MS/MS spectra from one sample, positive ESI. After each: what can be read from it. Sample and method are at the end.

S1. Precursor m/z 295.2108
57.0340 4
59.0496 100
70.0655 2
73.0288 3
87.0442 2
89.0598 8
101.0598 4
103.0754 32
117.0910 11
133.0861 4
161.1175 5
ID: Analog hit: PPG (5) | CC(O)COC(C)COC(C)COC(C)COC(C)CO | [M+H]+ | delta -14.0157 | -CH2. So [M+H]+ of C14H30O6. Most simply one CH2 fewer (demethylated form or lower homolog), position undetermined. Treat the relationship as a lead only. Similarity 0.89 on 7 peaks. Elutes at 3.0 min.
Assigned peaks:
  161.1175: C8H17O3+ (loss of C6H14O3)
  117.0910: C6H13O2+ (loss of C8H18O4)
  103.0754: C5H11O2+ (loss of C9H20O4)
  101.0598: C5H9O2+ (loss of C9H22O4)
  59.0496: C3H7O+
  57.0340: C3H5O+

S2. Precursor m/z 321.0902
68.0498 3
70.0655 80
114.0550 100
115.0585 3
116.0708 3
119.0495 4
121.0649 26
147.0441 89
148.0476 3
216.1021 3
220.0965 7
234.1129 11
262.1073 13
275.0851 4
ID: Formula C15H16N2O4S ([M+H]+), rings plus double bonds: 9. No structure assigned. Elutes at 3.2 min.
Assigned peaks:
  275.0851: C14H15N2O2S+ (loss of CH2O2)
  262.1073: C14H16NO4+ (loss of CHNS)
  234.1129: C13H16NO3+ (loss of C2HNOS)
  220.0965: C12H14NO3+ (loss of C3H3NOS)
  147.0441: C9H7O2+ (loss of C6H10N2O2S)
  121.0649: C8H9O+
  114.0550: C5H8NO2+
  70.0655: C4H8N+

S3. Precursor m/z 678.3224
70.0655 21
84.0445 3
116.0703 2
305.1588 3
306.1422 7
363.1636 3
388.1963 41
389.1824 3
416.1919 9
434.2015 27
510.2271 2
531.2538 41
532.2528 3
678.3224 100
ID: Likely formula C32H45N7O8 ([M+Na]+, ion C32H45N7NaO8+). Estimated probability 0.97. Elutes at 2.8 min.
Assigned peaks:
  678.3224: precursor
  116.0703: C5H10NO2+
  84.0445: C4H6NO+
  70.0655: C4H8N+

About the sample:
Species: Homo sapiens
Instrument: Q Exactive
Study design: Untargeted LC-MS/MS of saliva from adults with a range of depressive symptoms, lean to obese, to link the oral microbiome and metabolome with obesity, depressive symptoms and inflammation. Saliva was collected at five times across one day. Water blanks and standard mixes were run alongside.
This injection: time: 19:00 h; extract: 80% methanol; material: saliva
Study: SEED - Saliva Dataset
Tags: saliva, human, SEED
Accession: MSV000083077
